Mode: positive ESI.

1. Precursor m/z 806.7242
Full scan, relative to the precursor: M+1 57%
57.0707  571 C4H9+
67.0550  415 C5H7+
69.0706  365 C5H9+
71.0863  635 C5H11+
81.0705  782 C6H9+
83.0861  413 C6H11+
85.1018  414 C6H13+
95.0861  1000 C7H11+
97.1017  324 C7H13+
109.1016  612 C8H13+
111.1172  179 C8H15+
121.1015  219
123.1171  388
135.1170  189
137.1326  195 C10H17+
149.1326  120 C11H17+
211.2058  169 C14H27O+
225.2214  139 C15H29O+
263.2371  189
507.4411  174
509.4572  994 C32H61O4+
519.4415  125 C33H59O4+
533.4571  270 C34H61O4+
535.4729  130 C34H63O4+
547.4728  644 C35H63O4+
561.4883  503 C36H65O4+
575.5040  166 C37H67O4+
589.5198  117 C38H69O4+
Assignment: [M+NH4]+ of TG 47:2, C50H92O6 (rule-based lipid annotation). Observed at 1152 s. Energy setting: 27.5.

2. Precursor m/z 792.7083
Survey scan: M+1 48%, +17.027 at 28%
57.0707  561 C4H9+
67.0550  354 C5H7+
69.0706  269 C5H9+
71.0863  520 C5H11+
81.0705  690 C6H9+
83.0861  395 C6H11+
85.1018  429 C6H13+
95.0861  1000 C7H11+
97.1017  293 C7H13+
109.1016  641 C8H13+
111.1172  152 C8H15+
121.1015  187
123.1171  365
133.1014  135 C10H13+
135.1170  208
137.1326  188 C10H17+
211.2057  168 C14H27O+
217.1953  127 C16H25+
239.2371  142 C16H31O+
285.2426  157
313.2738  176
493.4256  200
495.4414  381 C31H59O4+
519.4415  689 C33H59O4+
521.4572  148 C33H61O4+
523.4728  732 C33H63O4+
547.4728  437 C35H63O4+
575.5038  218
Assignment: triacylglycerol; TG 46:2; C49H90O6; [M+NH4]+. Only the total of carbons and double bonds is known. Observed at 1153 s. Energy setting: 27.5.

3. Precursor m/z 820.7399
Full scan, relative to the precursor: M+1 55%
57.0707  232 C4H9+
67.0550  190 C5H7+
69.0707  241 C5H9+
71.0863  193 C5H11+
81.0706  360 C6H9+
83.0862  332 C6H11+
85.1018  141 C6H13+
93.0704  49 C7H9+
95.0861  531 C7H11+
97.1017  266 C7H13+
107.0860  61 C8H11+
109.1016  361 C8H13+
111.1172  126 C8H15+
121.1015  208
123.1171  150
135.1170  182
137.1326  64 C10H17+
149.1327  90 C11H17+
151.1483  50 C11H19+
165.1640  53 C12H21+
183.1746  148 C12H23O+
247.2422  77 C18H31+
265.2528  214 C18H33O+
521.4574  1000 C33H61O4+
547.4727  91 C35H63O4+
549.4885  170 C35H65O4+
575.5039  141
603.5355  362 C39H71O4+
Assignment: Lipid: TG 48:2 (C51H94O6, [M+NH4]+). Observed at 1155 s. Energy setting: 27.5.

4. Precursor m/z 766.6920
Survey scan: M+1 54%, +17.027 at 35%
57.0708  551 C4H9+
67.0550  285 C5H7+
69.0707  328 C5H9+
71.0863  595 C5H11+
81.0705  546 C6H9+
83.0862  482 C6H11+
85.1018  402 C6H13+
95.0861  871 C7H11+
97.1017  365 C7H13+
109.1016  595 C8H13+
111.1172  187 C8H15+
121.1015  190
123.1172  251
135.1171  235
137.1327  157 C10H17+
211.2059  127 C14H27O+
239.2371  135 C16H31O+
265.2528  107
465.3946  193 C29H53O4+
467.4099  471
493.4257  1000 C31H57O4+
495.4413  283 C31H59O4+
521.4573  591 C33H61O4+
523.4728  215 C33H63O4+
549.4885  434 C35H65O4+
551.5045  254 C35H67O4+
577.5195  234
579.5353  142 C37H71O4+
Assignment: Level 3: TG 44:1 | C47H88O6 | [M+NH4]+. Observed at 1156 s. Energy setting: 27.5.

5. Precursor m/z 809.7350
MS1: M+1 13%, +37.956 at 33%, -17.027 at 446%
57.0707  717 C4H9+
67.0550  481 C5H7+
69.0706  314 C5H9+
71.0863  771 C5H11+
81.0705  888 C6H9+
82.0739  278
83.0862  535 C6H11+
85.1018  446 C6H13+
95.0861  1000 C7H11+
96.0894  371
97.1017  417 C7H13+
109.1016  677 C8H13+
110.1049  257
111.1173  205 C8H15+
121.1016  320
123.1171  393
124.1205  200
135.1171  193
137.1328  225 C10H17+
510.4598  493
511.4640  486
512.4664  361
535.4648  236
536.4686  206 C33H62NO4+
549.4792  415 C34H63NO4+•
550.4845  341 C34H64NO4+
563.4955  390 C35H65NO4+•
564.4981  285
Assignment: Ion formula C49H97N2O6+; adduct and structure open. This ion alone may not settle the call. (p = 0.97). Observed at 1157 s. Energy setting: 27.5.

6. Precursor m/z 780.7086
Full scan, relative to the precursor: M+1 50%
57.0707  777 C4H9+
67.0550  301 C5H7+
69.0707  446 C5H9+
71.0863  684 C5H11+
81.0706  698 C6H9+
83.0862  601 C6H11+
85.1019  510 C6H13+
95.0861  1000 C7H11+
97.1017  437 C7H13+
109.1016  656 C8H13+
111.1172  237 C8H15+
121.1015  283
123.1172  356
135.1171  225
137.1327  174 C10H17+
211.2060  176 C14H27O+
225.2215  126 C15H29O+
481.4259  358 C30H57O4+
493.4257  110 C31H57O4+
495.4414  225 C31H59O4+
507.4417  754 C32H59O4+
509.4575  415 C32H61O4+
521.4575  697 C33H61O4+
523.4731  182 C33H63O4+
535.4730  577 C34H63O4+
537.4887  275 C34H65O4+
549.4888  107 C35H65O4+
563.5041  258 C36H67O4+
Assignment: triacylglycerol; TG 45:1; C48H90O6; [M+NH4]+. Observed at 1158 s. Energy setting: 27.5.

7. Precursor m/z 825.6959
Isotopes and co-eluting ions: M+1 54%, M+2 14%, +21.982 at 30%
57.9394  14
67.0546  33 C5H7+
69.0702  39 C5H9+
71.0859  32 C5H11+
81.0701  56 C6H9+
83.0862  59 C6H11+
85.1014  25 C6H13+
95.0861  94 C7H11+
97.1017  41 C7H13+
109.1016  61 C8H13+
111.1172  23 C8H15+
121.1015  38
123.1172  24
135.1171  35
137.1327  10 C10H17+
149.1327  18 C11H17+
183.1746  32 C12H23O+
247.2421  15
265.2529  48 C18H33O+
521.4573  238
543.4393  240 C33H60NaO4+
549.4884  36
571.4705  35 C35H64NaO4+
575.5044  36
597.4863  39 C37H66NaO4+
603.5355  100
625.5172  114 C39H70NaO4+
825.6954  1000 C51H94NaO6+ (precursor)
Assignment: C51H94NaO6+; most likely C51H94O6 as [M+Na]+. No structure assigned. (p = 0.92). Observed at 1158 s. Energy setting: 27.5.

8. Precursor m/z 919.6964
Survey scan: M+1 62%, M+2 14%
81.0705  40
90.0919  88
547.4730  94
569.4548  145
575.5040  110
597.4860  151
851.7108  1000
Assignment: No confident match or formula. Observed at 1158 s. Energy setting: 27.5.

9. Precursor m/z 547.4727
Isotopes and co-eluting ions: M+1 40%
55.0551  232 C4H7+
57.0707  232 C4H9+
67.0550  646 C5H7+
69.0706  855 C5H9+
71.0863  142 C5H11+
79.0549  118 C6H7+
81.0705  1000 C6H9+
83.0862  862 C6H11+
85.0654  64 C5H9O+
85.1018  78 C6H13+
93.0704  250 C7H9+
95.0861  966 C7H11+
97.0653  68 C6H9O+
97.1017  652 C7H13+
107.0860  247 C8H11+
109.1016  591 C8H13+
111.0808  93 C7H11O+
111.1172  282 C8H15+
121.1015  796
123.1171  318
135.1170  693
137.1326  161 C10H17+
149.1327  265 C11H17+
163.1482  92 C12H19+
209.1901  80 C14H25O+
219.2109  106 C16H27+
237.2214  172 C16H29O+
547.4728  481 C35H63O4+ (precursor)
Assignment: Ion formula C35H63O4+; adduct and structure open. (p = 0.99). Observed at 1159 s. Energy setting: 27.5.

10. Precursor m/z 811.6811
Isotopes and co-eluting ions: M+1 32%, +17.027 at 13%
57.0707  88 C4H9+
67.0550  100 C5H7+
69.0706  109 C5H9+
71.0863  83 C5H11+
81.0706  192 C6H9+
83.0862  113 C6H11+
85.1019  61 C6H13+
93.0704  35 C7H9+
95.0861  215 C7H11+
97.1016  70 C7H13+
109.1016  117 C8H13+
111.1173  46 C8H15+
121.1015  103
123.1171  77
135.1171  89
137.1326  41 C10H17+
149.1327  49 C11H17+
507.4421  48
509.4583  87
529.4239  40 C32H58NaO4+
531.4381  81
533.4569  42 C32H62NaO4+
547.4728  69
555.4395  54 C34H60NaO4+
561.4895  60
569.4559  73 C35H62NaO4+
583.4708  75 C36H64NaO4+
811.6780  1000 C50H92NaO6+ (precursor)
Assignment: Best ion formula, uncertain: C50H92NaO6+. Observed at 1159 s. Energy setting: 27.5.

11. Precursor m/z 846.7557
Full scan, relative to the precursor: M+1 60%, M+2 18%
67.0550  249 C5H7+
69.0706  334 C5H9+
71.0862  67 C5H11+
79.0549  56 C6H7+
81.0705  433 C6H9+
83.0862  418 C6H11+
93.0704  105 C7H9+
95.0861  474 C7H11+
97.1017  321 C7H13+
107.0860  108 C8H11+
109.1016  315 C8H13+
111.1173  175 C8H15+
121.1015  368
123.1172  161
135.1171  342
137.1326  104 C10H17+
149.1327  159 C11H17+
163.1483  52 C12H19+
209.1903  65 C14H25O+
219.2109  90 C16H27+
237.2215  216 C16H29O+
247.2423  76 C18H31+
265.2528  208
311.2583  52
339.2896  52
547.4730  1000 C35H63O4+
575.5041  833 C37H67O4+
603.5354  191 C39H71O4+
Assignment: triacylglycerol; TG 50:3; C53H96O6; [M+NH4]+. Sum composition; the individual chains are not resolved. Observed at 1160 s. Energy setting: 27.5.

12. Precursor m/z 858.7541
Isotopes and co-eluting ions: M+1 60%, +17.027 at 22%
67.0550  527 C5H7+
69.0707  399 C5H9+
71.0863  352 C5H11+
79.0549  167 C6H7+
81.0706  825 C6H9+
83.0862  453 C6H11+
85.1018  245 C6H13+
93.0704  303 C7H9+
95.0861  1000 C7H11+
97.1017  321 C7H13+
107.0859  278 C8H11+
109.1016  584 C8H13+
111.1172  164 C8H15+
121.1015  546
123.1171  334
133.1013  144 C10H13+
135.1170  419
149.1327  238 C11H17+
163.1482  148 C12H19+
261.2215  292
339.2895  147
559.4728  426 C36H63O4+
561.4883  401 C36H65O4+
563.5040  642 C36H67O4+
573.4883  158 C37H65O4+
585.4885  181 C38H65O4+
599.5038  464
601.5195  182
Assignment: [M+NH4]+ of TG 51:4, C54H96O6 (rule-based lipid annotation). Sum composition; the individual chains are not resolved. Observed at 1160 s. Energy setting: 27.5.

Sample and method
Organism or sample type: Homo sapiens
MS platform: Thermo Q Exactive Orbitrap
Clinical group: healthy
Material: adipose tissue
Extract: hexane phase (neutral lipids)
Sample: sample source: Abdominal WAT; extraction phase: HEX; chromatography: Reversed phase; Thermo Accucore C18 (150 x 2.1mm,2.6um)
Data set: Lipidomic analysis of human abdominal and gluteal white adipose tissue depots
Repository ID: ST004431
